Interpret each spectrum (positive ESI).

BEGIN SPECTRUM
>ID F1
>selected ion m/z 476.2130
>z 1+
	57.034 : 5 C3H5O+
	69.034 : 19 C4H5O+
	73.029 : 8 C3H5O2+
	85.029 : 21 C4H5O2+
	87.045 : 36 C4H7O2+
	97.029 : 39 C5H5O2+
	115.039 : 100 C5H7O3+
	127.039 : 7 C6H7O3+
	133.050 : 96 C5H9O4+
	137.060 : 8
	145.050 : 15 C6H9O4+
	150.076 : 12 C5H12NO4+
	165.091 : 50 C10H13O2+
	189.091 : 5 C12H13O2+
END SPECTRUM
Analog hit: a known compound | CC(C)=CCc1cc(OC2OC(COC3OCC(O)(CO)C3O)C(O)C(O)C2O)ccc1O | [M+NH4]+ | delta -14.0157 | -CH2. Likely C21H30O11, observed as [M+NH4]+. Most simply one CH2 fewer (demethylated form or lower homolog), position undetermined. The formula is firmer than the structure. Observed at 290 s.

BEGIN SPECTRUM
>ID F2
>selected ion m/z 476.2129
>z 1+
	57.034 : 4 C3H5O+
	69.034 : 17 C4H5O+
	73.029 : 7 C3H5O2+
	85.029 : 23 C4H5O2+
	87.045 : 39 C4H7O2+
	97.029 : 39 C5H5O2+
	115.039 : 99 C5H7O3+
	127.039 : 8 C6H7O3+
	133.050 : 100 C5H9O4+
	137.059 : 7
	145.050 : 14 C6H9O4+
	150.076 : 16 C5H12NO4+
	165.091 : 53 C10H13O2+
	243.101 : 4 C15H15O3+
END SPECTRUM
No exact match. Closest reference: a known compound, CC(C)=CCc1cc(OC2OC(COC3OCC(O)(CO)C3O)C(O)C(O)C2O)ccc1O ([M+NH4]+ 490.2283), shifted by -14.0157 (-CH2). Formula C21H30O11, [M+NH4]+. Probably one CH2 fewer (demethylated form or lower homolog); the site is not known. The scaffold is a hypothesis. Observed at 291 s.

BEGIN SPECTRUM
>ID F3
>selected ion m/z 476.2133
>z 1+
	69.034 : 24 C4H5O+
	73.029 : 20 C3H5O2+
	85.029 : 33 C4H5O2+
	87.045 : 36 C4H7O2+
	97.029 : 54 C5H5O2+
	115.039 : 100 C5H7O3+
	127.039 : 17 C6H7O3+
	133.050 : 94 C5H9O4+
	137.060 : 9 C8H9O2+
	145.050 : 18 C6H9O4+
	150.076 : 11 C5H12NO4+
	165.091 : 62 C10H13O2+
	233.154 : 29 C15H21O2+
	251.163 : 31 C15H23O3+
END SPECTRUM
C21H34NO11+; most likely C21H30O11 as [M+NH4]+. No structure assigned. Class: Organooxygen compounds. (p = 0.98). Observed at 293 s.
Possible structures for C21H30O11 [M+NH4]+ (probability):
- 2-Methoxy-4-allylphenyl 6-O-apio-furanosyl-glucopyranoside, C=CCc1ccc(OC2OC(COC3OCC(O)(CO)C3O)C(O)C(O)C2O)c(OC)c1 (50%)
- Gein, C=CCc1ccc(OC2OC(COC3OCC(O)C(O)C3O)C(O)C(O)C2O)c(OC)c1 (4%)
- none of these (46%)

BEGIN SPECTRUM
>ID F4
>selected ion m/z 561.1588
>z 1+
	59.904 : 3
	118.094 : 3
	267.063 : 5 C14H12NaO4+
	317.085 : 42 C11H18NaO9+
	334.741 : 4
	335.096 : 13 C11H20NaO10+
	399.063 : 5
	453.099 : 9 C18H22NaO12+
	517.168 : 8 C24H30NaO11+
	561.161 : 100 C25H30NaO13+ precursor
END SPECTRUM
C25H30NaO13+; most likely C25H30O13 as [M+Na]+. No structure assigned. (p = 0.97). Observed at 294 s.
Possible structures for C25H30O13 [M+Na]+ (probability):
- O=C(OCc1ccccc1)c1c(O)cccc1OC1OC(COC2OCC(O)C(O)C2O)C(O)C(O)C1O (in silico) (15%)
- O=C(OCc1ccccc1)c1c(O)cccc1OC1OC(COC2OCC(O)(CO)C2O)C(O)C(O)C1O (8%)
- none of these (77%)

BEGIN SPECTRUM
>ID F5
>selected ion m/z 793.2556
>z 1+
	79.055 : 2
	85.029 : 2
	92.039 : 1
	93.070 : 13 C7H9+
	107.086 : 5 C8H11+
	121.101 : 36 C9H13+
	131.086 : 2
	149.096 : 12 C10H13O+
	167.107 : 3
	293.139 : 2
	303.050 : 100 C15H11O7+
	311.149 : 14 C16H23O6+
	345.062 : 1
	778.624 : 2
END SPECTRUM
The ion is C37H45O19+. Class: Flavonoids. (p = 0.99). Observed at 295 s.

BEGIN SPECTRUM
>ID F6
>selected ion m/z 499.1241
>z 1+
	145.028 : 1
	163.039 : 100 C9H7O3+
	319.081 : 21 C16H15O7+
END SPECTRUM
Isochlorogenic acid A, O=C(C=Cc1ccc(O)c(O)c1)OC1CC(O)(C(=O)O)CC(OC(=O)C=Cc2ccc(O)c(O)c2)C1O or a close isomer (C25H24O12, [M+H-H2O]+). Class: Organooxygen compounds. (p = 0.93). Observed at 296 s.
Possible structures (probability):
- Isochlorogenic acid A, O=C(C=Cc1ccc(O)c(O)c1)OC1CC(O)(C(=O)O)CC(OC(=O)C=Cc2ccc(O)c(O)c2)C1O as [M+H-H2O]+ (40%)
- 3,4-di-O-caffeoylquinic acid, O=C(C=Cc1ccc(O)c(O)c1)OC1CC(O)(C(=O)O)CC(O)C1OC(=O)C=Cc1ccc(O)c(O)c1 as [M+H-H2O]+ (6%)
- Cynarin, O=C(C=Cc1ccc(O)c(O)c1)OC1CC(OC(=O)C=Cc2ccc(O)c(O)c2)(C(=O)O)CC(O)C1O as [M+H-H2O]+ (6%)
- 3,4-Dicaffeoyl-1,5-quinolactone, O=C(C=Cc1ccc(O)c(O)c1)OC1CC2(O)CC(OC2=O)C1OC(=O)C=Cc1ccc(O)c(O)c1 as [M+H]+ (5%)
- none of these (43%)

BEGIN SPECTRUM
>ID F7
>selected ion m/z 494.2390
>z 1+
	85.029 : 1 C4H5O2+
	107.050 : 100 C7H7O+
	121.065 : 2 C8H9O+
	133.065 : 59 C9H9O+
	149.060 : 15 C9H9O2+
	165.091 : 7 C10H13O2+
	177.091 : 18 C11H13O2+
	185.096 : 1
	191.107 : 22 C12H15O2+
	279.138 : 4
	297.149 : 35 C19H21O3+
	315.159 : 8 C19H23O4+
END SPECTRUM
C25H32O9, seen as [M+NH4]+. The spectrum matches 1,7-bis(4-hydroxyphenyl)-5-[(2R,3R,4S,5S,6R)-3,4,5-trihydroxy-6-(hydroxymethyl)oxan-2-yl]oxyheptan-3-one, O=C(CCc1ccc(O)cc1)CC(CCc1ccc(O)cc1)OC1OC(CO)C(O)C(O)C1O (MSI level 2). Regioisomers cannot be ruled out by MS2. Belongs to Phenylpropanoids and polyketides / Diarylheptanoids. Observed at 298 s.

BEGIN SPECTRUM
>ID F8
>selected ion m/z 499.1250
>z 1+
	145.029 : 1
	163.039 : 100 C9H7O3+
	319.081 : 26 C16H15O7+
	499.128 : 10 C25H23O11+ precursor
END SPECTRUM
Isochlorogenic acid A, O=C(C=Cc1ccc(O)c(O)c1)OC1CC(O)(C(=O)O)CC(OC(=O)C=Cc2ccc(O)c(O)c2)C1O or a close isomer (C25H24O12, [M+H-H2O]+). Class: Organooxygen compounds. (p = 0.93). Observed at 298 s.
Possible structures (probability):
- Isochlorogenic acid A, O=C(C=Cc1ccc(O)c(O)c1)OC1CC(O)(C(=O)O)CC(OC(=O)C=Cc2ccc(O)c(O)c2)C1O as [M+H-H2O]+ (40%)
- 3,4-di-O-caffeoylquinic acid, O=C(C=Cc1ccc(O)c(O)c1)OC1CC(O)(C(=O)O)CC(O)C1OC(=O)C=Cc1ccc(O)c(O)c1 as [M+H-H2O]+ (6%)
- Cynarin, O=C(C=Cc1ccc(O)c(O)c1)OC1CC(OC(=O)C=Cc2ccc(O)c(O)c2)(C(=O)O)CC(O)C1O as [M+H-H2O]+ (6%)
- 3,4-Dicaffeoyl-1,5-quinolactone, O=C(C=Cc1ccc(O)c(O)c1)OC1CC2(O)CC(OC2=O)C1OC(=O)C=Cc1ccc(O)c(O)c1 as [M+H]+ (5%)
- none of these (43%)

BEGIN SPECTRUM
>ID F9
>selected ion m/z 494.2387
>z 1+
	85.029 : 6 C4H5O2+
	107.050 : 100 C7H7O+
	127.039 : 3
	133.065 : 64 C9H9O+
	147.117 : 3
	149.060 : 19 C9H9O2+
	165.091 : 8 C10H13O2+
	165.128 : 3
	177.091 : 21 C11H13O2+
	191.107 : 25 C12H15O2+
	256.079 : 4
	297.149 : 42 C19H21O3+
	315.158 : 9
	318.069 : 3
END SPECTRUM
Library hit: 1,7-bis(4-hydroxyphenyl)-5-[(2R,3R,4S,5S,6R)-3,4,5-trihydroxy-6-(hydroxymethyl)oxan-2-yl]oxyheptan-3-one; C25H32O9; [M+NH4]+; c1(CCC(CC(=O)CCc2ccc(O)cc2)OC2OC(CO)C(O)C(O)C2O)ccc(O)cc1. A positional isomer or stereoisomer could give the same spectrum. (Phenylpropanoids and polyketides > Diarylheptanoids). Observed at 299 s.

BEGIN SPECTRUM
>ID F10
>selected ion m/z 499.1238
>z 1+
	145.028 : 1
	163.039 : 100 C9H7O3+
	319.081 : 26 C16H15O7+
	335.095 : 1
	499.123 : 11 C25H23O11+ precursor
END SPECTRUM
Isochlorogenic acid A, O=C(C=Cc1ccc(O)c(O)c1)OC1CC(O)(C(=O)O)CC(OC(=O)C=Cc2ccc(O)c(O)c2)C1O or a close isomer (C25H24O12, [M+H-H2O]+). Class: Organooxygen compounds. (p = 0.93). Observed at 302 s.
Possible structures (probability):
- Isochlorogenic acid A, O=C(C=Cc1ccc(O)c(O)c1)OC1CC(O)(C(=O)O)CC(OC(=O)C=Cc2ccc(O)c(O)c2)C1O as [M+H-H2O]+ (40%)
- 3,4-di-O-caffeoylquinic acid, O=C(C=Cc1ccc(O)c(O)c1)OC1CC(O)(C(=O)O)CC(O)C1OC(=O)C=Cc1ccc(O)c(O)c1 as [M+H-H2O]+ (6%)
- Cynarin, O=C(C=Cc1ccc(O)c(O)c1)OC1CC(OC(=O)C=Cc2ccc(O)c(O)c2)(C(=O)O)CC(O)C1O as [M+H-H2O]+ (6%)
- 3,4-Dicaffeoyl-1,5-quinolactone, O=C(C=Cc1ccc(O)c(O)c1)OC1CC2(O)CC(OC2=O)C1OC(=O)C=Cc1ccc(O)c(O)c1 as [M+H]+ (5%)
- none of these (43%)

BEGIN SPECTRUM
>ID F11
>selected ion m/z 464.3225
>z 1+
	81.071 : 22 C6H9+
	93.070 : 14 C7H9+
	105.070 : 14 C8H9+
	109.102 : 14 C8H13+
	119.086 : 25 C9H11+
	127.112 : 28 C8H15O+
	133.102 : 23 C10H13+
	135.117 : 87 C10H15+
	143.107 : 17 C8H15O2+
	153.128 : 100 C10H17O+
	161.133 : 15 C12H17+
	203.180 : 75 C15H23+
	221.190 : 89 C15H25O+
	464.316 : 20
END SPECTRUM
C23H46NO8+; most likely C23H42O8 as [M+NH4]+. No structure assigned. (p = 0.96). Observed at 308 s.

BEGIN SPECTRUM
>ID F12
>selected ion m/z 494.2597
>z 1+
	71.050 : 3
	81.070 : 3
	85.029 : 12 C4H5O2+
	93.070 : 3
	103.039 : 13 C4H7O3+
	127.039 : 17 C6H7O3+
	135.117 : 11 C10H15+
	145.050 : 24 C6H9O4+
	153.127 : 100 C10H17O+
	163.060 : 27 C6H11O5+
	187.060 : 2
	205.071 : 3
	271.082 : 2
	307.102 : 9 C12H19O9+
END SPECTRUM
C22H40NO11+; most likely C22H36O11 as [M+NH4]+. No structure assigned. (p = 0.99). Observed at 308 s.

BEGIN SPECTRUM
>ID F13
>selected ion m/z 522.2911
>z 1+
	85.029 : 5 C4H5O2+
	107.086 : 4
	127.039 : 7 C6H7O3+
	135.117 : 6 C10H15+
	145.050 : 11 C6H9O4+
	145.086 : 5 C7H13O3+
	153.128 : 100 C10H17O+
	163.061 : 12 C6H11O5+
	163.112 : 9 C11H15O+
	193.159 : 4
	307.103 : 8 C12H19O9+
	395.106 : 3
	437.118 : 3
	522.295 : 6 C24H44NO11+ precursor
END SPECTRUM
C24H44NO11+; most likely C24H40O11 as [M+NH4]+. No structure assigned. (p = 0.92). Observed at 310 s.

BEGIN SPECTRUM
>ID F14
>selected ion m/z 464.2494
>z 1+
	73.029 : 14 C3H5O2+
	79.055 : 12 C6H7+
	85.029 : 32 C4H5O2+
	93.070 : 100 C7H9+
	97.029 : 18 C5H5O2+
	107.086 : 46 C8H11+
	115.039 : 17 C5H7O3+
	127.039 : 14 C6H7O3+
	133.050 : 27 C5H9O4+
	135.117 : 79 C10H15+
	145.049 : 24 C6H9O4+
	150.076 : 7 C5H12NO4+
	153.127 : 48 C10H17O+
	249.149 : 7 C15H21O3+
END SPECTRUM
CC1(C)C2CC=C(COC3OC(COC4OCC(O)(CO)C4O)C(O)C(O)C3O)C1C2 or a close isomer (C21H34O10, [M+NH4]+). Class: Prenol lipids. (p = 0.94). Observed at 310 s.
Possible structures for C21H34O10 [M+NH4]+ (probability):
- CC1(C)C2CC=C(COC3OC(COC4OC(CO)C(O)C4O)C(O)C(O)C3O)C1C2 (9%)
- CC1(C)C2CC=C(COC3OC(COC4OCC(O)(CO)C4O)C(O)C(O)C3O)C1C2 (9%)
- CC1(C)C2C=C(COC3OC(COC4OCC(O)(CO)C4O)C(O)C(O)C3O)CC1C2 (8%)
- CC1(C)C2CC=C(COC3OC(COC4OCC(O)C(O)C4O)C(O)C(O)C3O)C1C2 (5%)
- none of these (69%)

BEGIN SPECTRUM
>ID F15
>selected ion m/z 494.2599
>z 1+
	71.050 : 3
	81.071 : 3
	85.029 : 11 C4H5O2+
	93.071 : 3
	103.040 : 13 C4H7O3+
	107.086 : 3
	127.039 : 19 C6H7O3+
	135.117 : 13 C10H15+
	145.050 : 25 C6H9O4+
	153.128 : 100 C10H17O+
	163.060 : 30 C6H11O5+
	187.061 : 2
	205.071 : 2
	307.103 : 8 C12H19O9+
END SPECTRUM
C22H40NO11+; most likely C22H36O11 as [M+NH4]+. No structure assigned. (p = 0.99). Observed at 310 s.

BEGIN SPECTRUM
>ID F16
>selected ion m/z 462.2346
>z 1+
	85.029 : 23 C4H5O2+
	97.029 : 22 C5H5O2+
	133.050 : 38 C5H9O4+
	133.101 : 30 C10H13+
	135.117 : 17 C10H15+
	143.107 : 63 C8H15O2+
	145.050 : 32 C6H9O4+
	151.112 : 38 C10H15O+
	167.143 : 90 C11H19O+
	203.179 : 30 C15H23+
	219.174 : 100 C15H23O+
	220.104 : 29
	221.190 : 30 C15H25O+
	237.185 : 24 C15H25O2+
END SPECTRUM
C21H36NO10+; most likely C21H32O10 as [M+NH4]+. No structure assigned. (p = 0.96). Observed at 312 s.
Possible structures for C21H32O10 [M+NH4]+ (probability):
- Cc1ccc(C(C)C)c(OC2OC(COC3OCC(O)C(O)C3O)C(O)C(O)C2O)c1 (in silico) (8%)
- Cc1ccc(C(C)C)cc1OC1OC(COC2OCC(O)C(O)C2O)C(O)C(O)C1O (in silico) (3%)
- none of these (89%)

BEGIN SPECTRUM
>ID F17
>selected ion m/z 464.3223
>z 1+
	81.071 : 22 C6H9+
	95.086 : 18 C7H11+
	107.086 : 15 C8H11+
	109.102 : 19 C8H13+
	119.086 : 37 C9H11+
	123.117 : 17 C9H15+
	127.112 : 34 C8H15O+
	133.101 : 33 C10H13+
	135.117 : 80 C10H15+
	143.107 : 23 C8H15O2+
	147.117 : 21 C11H15+
	161.132 : 16 C12H17+
	203.180 : 100 C15H23+
	221.190 : 85 C15H25O+
END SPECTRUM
C23H46NO8+; most likely C23H42O8 as [M+NH4]+. No structure assigned. (p = 0.97). Observed at 313 s.

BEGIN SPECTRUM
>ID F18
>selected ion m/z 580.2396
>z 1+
	85.029 : 6 C4H5O2+
	107.050 : 100 C7H7O+
	109.029 : 5 C6H5O2+
	117.055 : 11 C5H9O3+
	123.117 : 7 C9H15+
	127.039 : 14 C6H7O3+
	133.065 : 61 C9H9O+
	149.060 : 18 C9H9O2+
	165.091 : 7 C10H13O2+
	177.091 : 18 C11H13O2+
	191.107 : 24 C12H15O2+
	297.149 : 43 C19H21O3+
	315.160 : 14 C19H23O4+
	362.168 : 5
END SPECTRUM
C28H38NO12+; most likely C28H34O12 as [M+NH4]+. No structure assigned. Class: Diarylheptanoids. (p = 0.98). Observed at 313 s.
Possible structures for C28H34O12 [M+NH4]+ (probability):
- O=C(O)CC(=O)OCC1OC(OC(CCc2ccc(O)cc2)CC(=O)CCc2ccc(O)cc2)C(O)C(O)C1O (in silico) (20%)
- none of these (80%)

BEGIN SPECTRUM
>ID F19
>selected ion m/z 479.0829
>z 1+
	73.029 : 2 C3H5O2+
	85.029 : 5 C4H5O2+
	113.023 : 3 C5H5O3+
	131.034 : 3 C5H7O4+
	141.018 : 2 C6H5O4+
	149.132 : 1
	159.029 : 3 C6H7O5+
	303.050 : 100 C15H11O7+
	317.066 : 2
	435.199 : 1
END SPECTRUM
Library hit: Quercetin-3-O-glucuronide; C21H18O13; [M+H]+; O=C(O)C1OC(Oc2c(-c3ccc(O)c(O)c3)oc3cc(O)cc(O)c3c2=O)C(O)C(O)C1O. No standard was run, so an isomer is possible. Belongs to Phenylpropanoids and polyketides / Flavonoids. Observed at 314 s.

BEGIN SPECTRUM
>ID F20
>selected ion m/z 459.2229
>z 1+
	85.029 : 7 C4H5O2+
	95.086 : 3
	119.086 : 6 C9H11+
	123.118 : 4
	127.039 : 4 C6H7O3+
	133.101 : 8 C10H13+
	135.117 : 6 C10H15+
	137.096 : 5 C9H13O+
	145.050 : 3
	149.133 : 3
	165.091 : 4 C10H13O2+
	175.148 : 23 C13H19+
	193.159 : 15 C13H21O+
	211.169 : 100 C13H23O2+
END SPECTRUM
The ion is C22H35O10+. Class: Fatty Acyls. (p = 1.00). Observed at 314 s.

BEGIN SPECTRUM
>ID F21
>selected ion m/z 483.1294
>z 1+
	82.917 : 1
	95.050 : 1
	119.050 : 2
	145.029 : 1
	147.044 : 76 C9H7O2+
	163.039 : 100 C9H7O3+
	165.055 : 2
	303.086 : 22 C16H15O6+
	311.258 : 3
	317.084 : 9
	319.082 : 12 C16H15O7+
	334.681 : 2
	335.096 : 1
	483.126 : 3 C25H23O10+ precursor
END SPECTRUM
The ion is C25H23O10+. (p = 1.00). Observed at 315 s.

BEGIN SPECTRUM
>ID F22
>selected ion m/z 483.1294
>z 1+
	81.070 : 2
	145.029 : 2
	147.044 : 88 C9H7O2+
	163.039 : 100 C9H7O3+
	165.055 : 2
	303.086 : 28 C16H15O6+
	303.121 : 2
	311.258 : 5
	317.085 : 5
	319.081 : 14 C16H15O7+
	335.096 : 3
	397.977 : 1
	413.171 : 1
	483.126 : 6 C25H23O10+ precursor
END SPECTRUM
The ion is C25H23O10+. (p = 1.00). Observed at 316 s.

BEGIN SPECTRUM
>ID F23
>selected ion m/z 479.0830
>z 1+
	71.013 : 1
	85.029 : 5 C4H5O2+
	113.024 : 4 C5H5O3+
	121.101 : 1
	131.034 : 3 C5H7O4+
	141.017 : 2
	149.132 : 2
	150.135 : 2
	159.028 : 2 C6H7O5+
	303.050 : 100 C15H11O7+
	317.066 : 1
	447.238 : 2
END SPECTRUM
Quercetin-3-O-glucuronide, C21H18O13, [M+H]+, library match (level 2). SMILES O(c1c(-c2ccc(O)c(O)c2)oc2cc(O)cc(O)c2c1=O)C1OC(C(=O)O)C(O)C(O)C1O Regioisomers cannot be ruled out by MS2. Belongs to Phenylpropanoids and polyketides / Flavonoids. Observed at 316 s.

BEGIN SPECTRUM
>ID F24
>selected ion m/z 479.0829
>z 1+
	71.013 : 1 C3H3O2+
	73.029 : 2 C3H5O2+
	85.029 : 6 C4H5O2+
	97.029 : 1 C5H5O2+
	113.024 : 3 C5H5O3+
	131.034 : 3 C5H7O4+
	133.050 : 1
	141.018 : 1 C6H5O4+
	149.132 : 4
	150.136 : 5
	159.029 : 3 C6H7O5+
	261.147 : 1
	301.141 : 3
	303.050 : 100 C15H11O7+
END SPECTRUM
[M+H]+, C21H18O13, O=C(O)C1OC(Oc2c(-c3ccc(O)c(O)c3)oc3cc(O)cc(O)c3c2=O)C(O)C(O)C1O, Quercetin-3-O-glucuronide [level 2] Stereochemistry is not determined. (Flavonoids). Observed at 321 s.

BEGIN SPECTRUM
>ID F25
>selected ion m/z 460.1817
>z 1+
	85.029 : 38 C4H5O2+
	87.008 : 6 C3H3O3+
	97.029 : 13 C5H5O2+
	99.045 : 7 C5H7O2+
	105.019 : 25 C3H5O4+
	108.045 : 6
	109.029 : 18 C6H5O2+
	127.039 : 49 C6H7O3+
	145.050 : 26 C6H9O4+
	159.029 : 15 C6H7O5+
	163.075 : 15 C10H11O2+
	195.102 : 100 C11H15O3+
	231.050 : 12 C9H11O7+
	248.077 : 6 C9H14NO7+
END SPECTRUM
C20H30NO11+; most likely C20H26O11 as [M+NH4]+. No structure assigned. (p = 0.99). Observed at 324 s.
Possible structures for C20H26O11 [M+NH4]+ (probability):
- C=CCc1cc(OC)c(OC2OC(COC(=O)CC(=O)O)C(O)C(O)C2O)c(OC)c1 (in silico) (11%)
- none of these (89%)

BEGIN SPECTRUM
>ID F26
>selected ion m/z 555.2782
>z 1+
	54.988 : 1
	112.025 : 1
	145.882 : 1
	231.028 : 1
	333.079 : 32 C11H18NaO10+
	335.095 : 40 C11H20NaO10+
	348.000 : 1
	360.787 : 1
	393.223 : 1
	447.833 : 1
	555.278 : 100 C26H44NaO11+ precursor
END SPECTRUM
C26H44NaO11+; most likely C26H44O11 as [M+Na]+. No structure assigned. Class: Prenol lipids. (p = 0.98). Observed at 324 s.

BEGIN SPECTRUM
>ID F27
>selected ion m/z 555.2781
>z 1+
	103.135 : 1
	333.079 : 22 C11H18NaO10+
	335.095 : 23 C11H20NaO10+
	369.868 : 2
	393.226 : 2 C20H34NaO6+
	555.278 : 100 C26H44NaO11+ precursor
END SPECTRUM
The ion is C26H44NaO11+. Class: Prenol lipids. (p = 0.97). Observed at 325 s.

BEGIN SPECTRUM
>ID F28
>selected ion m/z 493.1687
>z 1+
	81.071 : 2 C6H9+
	277.142 : 8 C14H22NaO4+
	293.136 : 1 C14H22NaO5+
	329.084 : 3 C12H18NaO9+
	349.126 : 4 C16H22NaO7+
	361.199 : 3 C19H30NaO5+
	377.194 : 5 C19H30NaO6+
	431.168 : 13 C21H28NaO8+
	433.147 : 4 C20H26NaO9+
	445.252 : 1
	461.253 : 3
	475.161 : 1
	475.266 : 2
	493.169 : 100 C22H30NaO11+ precursor
END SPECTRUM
C22H30NaO11+; most likely C22H30O11 as [M+Na]+. No structure assigned. (p = 0.97). Observed at 326 s.
Possible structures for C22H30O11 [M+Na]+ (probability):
- C=CCc1ccc(OC2OC(COC(=O)CC(C)(O)CC(=O)O)C(O)C(O)C2O)c(OC)c1 (in silico) (11%)
- none of these (89%)

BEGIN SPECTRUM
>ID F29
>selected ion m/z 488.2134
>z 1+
	81.071 : 3
	85.029 : 41 C4H5O2+
	97.029 : 17 C5H5O2+
	99.044 : 9 C5H7O2+
	103.040 : 40 C4H7O3+
	109.029 : 15 C6H5O2+
	127.039 : 100 C6H7O3+
	145.050 : 74 C6H9O4+
	163.060 : 27 C6H11O5+
	187.060 : 9 C8H11O5+
	205.070 : 3
	253.072 : 3
	271.081 : 12 C12H15O7+
	289.092 : 5 C12H17O8+
END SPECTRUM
C22H34NO11+; most likely C22H30O11 as [M+NH4]+. No structure assigned. Class: Saccharolipids. (p = 0.99). Observed at 326 s.
Possible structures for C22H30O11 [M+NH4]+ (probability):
- C=CCc1ccc(OC2OC(COC(=O)CC(C)(O)CC(=O)O)C(O)C(O)C2O)c(OC)c1 (in silico) (15%)
- none of these (85%)

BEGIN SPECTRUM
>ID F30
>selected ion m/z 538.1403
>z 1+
	84.045 : 87 C4H6NO+
	85.029 : 23 C4H5O2+
	109.029 : 13 C6H5O2+
	126.055 : 74 C6H8NO2+
	127.039 : 32 C6H7O3+
	145.050 : 13 C6H9O4+
	159.029 : 12 C6H7O5+
	168.066 : 18 C8H10NO3+
	186.076 : 10 C8H12NO4+
	228.086 : 9 C10H14NO5+
	246.097 : 12 C10H16NO6+
	272.076 : 30 C11H14NO7+
	290.087 : 100 C11H16NO8+
	538.142 : 25 C20H28NO16+ precursor
END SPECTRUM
Best ion formula, uncertain: C20H28NO16+. (p = 0.75). Observed at 329 s.

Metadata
Source: Betula papyrifera
Mass spectrometer: Orbitrap Fusion
Study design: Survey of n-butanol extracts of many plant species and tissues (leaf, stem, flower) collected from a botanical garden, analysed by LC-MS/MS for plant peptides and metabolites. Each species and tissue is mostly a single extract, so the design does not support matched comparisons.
Material: stem
Setting: botanical garden, adult live plants
Data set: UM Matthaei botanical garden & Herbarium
Tags: Plant peptides
